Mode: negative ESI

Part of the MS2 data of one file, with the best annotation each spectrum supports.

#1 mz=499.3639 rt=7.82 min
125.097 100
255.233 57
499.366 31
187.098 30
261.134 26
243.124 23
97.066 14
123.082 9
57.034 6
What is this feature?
The ion is C28H51O7-. Class: Glycerolipids. Estimated probability 1.00.
Peak formulas, by exact mass: 57.034: C3H5O-; 97.066: C6H9O-; 123.082: C8H11O-; 125.097: C8H13O-; 187.098: C9H15O4-; 243.124: C12H19O5-; 255.233: C16H31O2-; 261.134: C12H21O6-; 499.366: C28H51O7- precursor

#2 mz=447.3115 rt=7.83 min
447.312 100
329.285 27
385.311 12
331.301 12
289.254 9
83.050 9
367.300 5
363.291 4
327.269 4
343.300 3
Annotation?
Likely formula C27H44O5 ([M-H]-, ion C27H43O5-). Estimated probability 0.98.
Peak formulas, by exact mass: 83.050: C5H7O-; 289.254: C20H33O-; 327.269: C23H35O-; 329.285: C23H37O-; 331.301: C23H39O-; 343.300: C24H39O-; 363.291: C23H39O3- loss of C4H4O2; 367.300: C26H39O- loss of CH4O4; 385.311: C26H41O2- loss of CH2O3; 447.312: C27H43O5- precursor

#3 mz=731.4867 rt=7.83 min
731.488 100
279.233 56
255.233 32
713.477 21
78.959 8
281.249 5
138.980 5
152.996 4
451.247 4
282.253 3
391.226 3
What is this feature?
Likely formula C39H73O10P ([M-H]-, ion C39H72O10P-). Estimated probability 0.98.
Peak formulas, by exact mass: 78.959: O3P-; 138.980: C2H4O5P-; 152.996: C3H6O5P-; 255.233: C16H31O2-; 279.233: C18H31O2-; 281.249: C18H33O2-; 391.226: C19H36O6P-; 451.247: C21H40O8P-; 713.477: C39H70O9P- loss of H2O; 731.488: C39H72O10P- precursor

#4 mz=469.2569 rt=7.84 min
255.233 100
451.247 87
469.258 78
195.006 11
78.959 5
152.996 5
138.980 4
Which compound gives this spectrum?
Likely formula C21H43O9P ([M-H]-, ion C21H42O9P-). Estimated probability 0.70.
Chance of each structure for C21H43O9P [M-H]-: CCCCCCCCCCCCCCCC(=O)OCC(O)COP(=O)(O)OCC(O)O (in silico): 0.10; something else: 0.90
Peak formulas, by exact mass: 78.959: O3P-; 152.996: C3H6O5P-; 195.006: C5H8O6P-; 255.233: C16H31O2-; 451.247: C21H40O8P- loss of H2O; 469.258: C21H42O9P- precursor

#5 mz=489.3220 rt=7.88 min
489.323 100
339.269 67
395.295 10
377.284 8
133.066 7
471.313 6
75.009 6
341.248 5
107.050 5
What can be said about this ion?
The ion is C29H45O6-. Estimated probability 1.00.
Peak formulas, by exact mass: 75.009: C2H3O3-; 107.050: C7H7O-; 133.066: C9H9O-; 339.269: C24H35O-; 341.248: C23H33O2-; 377.284: C27H37O-; 395.295: C27H39O2- loss of C2H6O4; 471.313: C29H43O5- loss of H2O; 489.323: C29H45O6- precursor

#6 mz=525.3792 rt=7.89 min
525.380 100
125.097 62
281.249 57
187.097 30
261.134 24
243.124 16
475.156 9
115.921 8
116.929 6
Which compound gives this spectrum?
The ion is C30H53O7-. Estimated probability 1.00.
Peak formulas, by exact mass: 125.097: C8H13O-; 187.097: C9H15O4-; 243.124: C12H19O5-; 261.134: C12H21O6-; 281.249: C18H33O2-; 525.380: C30H53O7- precursor

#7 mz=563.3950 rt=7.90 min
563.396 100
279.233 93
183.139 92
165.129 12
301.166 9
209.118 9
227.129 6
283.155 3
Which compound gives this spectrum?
Best ion formula, uncertain: C33H55O7-. Estimated probability 0.85.
Peak formulas, by exact mass: 165.129: C11H17O-; 183.139: C11H19O2-; 209.118: C12H17O3-; 227.129: C12H19O4-; 279.233: C18H31O2-; 301.166: C15H25O6-; 563.396: C33H55O7- precursor

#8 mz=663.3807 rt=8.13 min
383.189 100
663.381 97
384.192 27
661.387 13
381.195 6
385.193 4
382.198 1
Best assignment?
Unassigned.

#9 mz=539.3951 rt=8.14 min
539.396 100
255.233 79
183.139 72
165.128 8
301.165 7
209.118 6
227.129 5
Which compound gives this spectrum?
The ion is C31H55O7-. Class: Glycerolipids. Estimated probability 0.99.
Peak formulas, by exact mass: 165.128: C11H17O-; 183.139: C11H19O2-; 209.118: C12H17O3-; 227.129: C12H19O4-; 255.233: C16H31O2-; 301.165: C15H25O6-; 539.396: C31H55O7- precursor

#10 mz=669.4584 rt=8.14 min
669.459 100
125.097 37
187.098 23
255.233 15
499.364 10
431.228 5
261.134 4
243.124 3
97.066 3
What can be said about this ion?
The ion is C37H65O10-. Estimated probability 1.00.
Peak formulas, by exact mass: 97.066: C6H9O-; 125.097: C8H13O-; 187.098: C9H15O4-; 243.124: C12H19O5-; 255.233: C16H31O2-; 261.134: C12H21O6-; 431.228: C21H35O9-; 499.364: C28H51O7-; 669.459: C37H65O10- precursor

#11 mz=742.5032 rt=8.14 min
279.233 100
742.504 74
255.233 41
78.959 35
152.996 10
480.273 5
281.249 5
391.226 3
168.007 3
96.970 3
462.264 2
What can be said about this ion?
Likely formula C40H74NO9P ([M-H]-, ion C40H73NO9P-). Estimated probability 0.79.
Chance of each structure for C40H74NO9P [M-H]-: CCCCCC=CCC=CCCCCCCCC(=O)OC(COC(=O)CCCCCCCCCCCCCCC)COP(=O)(O)OCCNC=O (in silico): 0.16; something else: 0.84
Peak formulas, by exact mass: 78.959: O3P-; 152.996: C3H6O5P-; 255.233: C16H31O2-; 279.233: C18H31O2-; 281.249: C18H33O2-; 480.273: C22H43NO8P-; 742.504: C40H73NO9P- precursor

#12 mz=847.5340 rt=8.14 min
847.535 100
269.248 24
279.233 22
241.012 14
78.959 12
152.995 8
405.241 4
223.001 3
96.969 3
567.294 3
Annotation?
phosphatidylinositol; PI 17:0_18:2; C44H81O13P; [M-H]-.
Peak formulas, by exact mass: 78.959: O3P-; 96.969: H2O4P-; 152.995: C3H6O5P-; 223.001: C6H8O7P-; 241.012: C6H10O8P-; 269.248: C17H33O2-; 279.233: C18H31O2-; 405.241: C20H38O6P-; 567.294: C26H48O11P-; 847.535: C44H80O13P- precursor

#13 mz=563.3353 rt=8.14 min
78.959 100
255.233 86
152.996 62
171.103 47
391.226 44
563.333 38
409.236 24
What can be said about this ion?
The ion is C28H52O9P-. Estimated probability 1.00.
Peak formulas, by exact mass: 78.959: O3P-; 152.996: C3H6O5P-; 171.103: C9H15O3-; 255.233: C16H31O2-; 391.226: C19H36O6P-; 409.236: C19H38O7P-; 563.333: C28H52O9P- precursor

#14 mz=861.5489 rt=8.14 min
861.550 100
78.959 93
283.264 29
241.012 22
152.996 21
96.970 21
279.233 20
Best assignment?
Fragments are those of a phosphatidylinositol. Mass fits PI 18:0_18:2, C45H83O13P, as [M-H]-.
Peak formulas, by exact mass: 78.959: O3P-; 96.970: H2O4P-; 152.996: C3H6O5P-; 241.012: C6H10O8P-; 279.233: C18H31O2-; 283.264: C18H35O2-; 861.550: C45H82O13P- precursor

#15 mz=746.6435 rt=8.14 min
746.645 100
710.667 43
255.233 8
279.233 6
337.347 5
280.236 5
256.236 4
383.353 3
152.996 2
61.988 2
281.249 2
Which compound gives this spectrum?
Lipid Cer 44:0;O4 (C44H89NO5, [M+Cl]-); chains and positions are not fixed. Estimated probability 0.93.
Peak formulas, by exact mass: 152.996: C4H6ClO4-; 255.233: C16H31O2-; 279.233: C18H31O2-; 337.347: C23H45O-; 383.353: C24H47O3-; 710.667: C44H88NO5- loss of HCl; 746.645: C44H89ClNO5- precursor

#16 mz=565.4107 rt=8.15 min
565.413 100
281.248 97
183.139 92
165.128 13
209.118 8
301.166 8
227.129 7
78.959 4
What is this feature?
The ion is C33H57O7-. Estimated probability 0.99.
Peak formulas, by exact mass: 165.128: C11H17O-; 183.139: C11H19O2-; 209.118: C12H17O3-; 227.129: C12H19O4-; 281.248: C18H33O2-; 301.166: C15H25O6-; 565.413: C33H57O7- precursor

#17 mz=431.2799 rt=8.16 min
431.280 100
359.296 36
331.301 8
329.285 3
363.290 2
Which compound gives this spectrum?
Likely formula C26H40O5 ([M-H]-, ion C26H39O5-). Estimated probability 0.94.
Peak formulas, by exact mass: 329.285: C23H37O-; 331.301: C23H39O- loss of C3O4; 359.296: C24H39O2- loss of C2O3; 431.280: C26H39O5- precursor

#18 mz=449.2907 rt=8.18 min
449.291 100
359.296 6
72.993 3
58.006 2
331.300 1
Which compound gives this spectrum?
The ion is C26H41O6-. Estimated probability 0.96.
Peak formulas, by exact mass: 72.993: C2HO3-; 331.300: C23H39O-; 359.296: C24H39O2- loss of C2H2O4; 449.291: C26H41O6- precursor
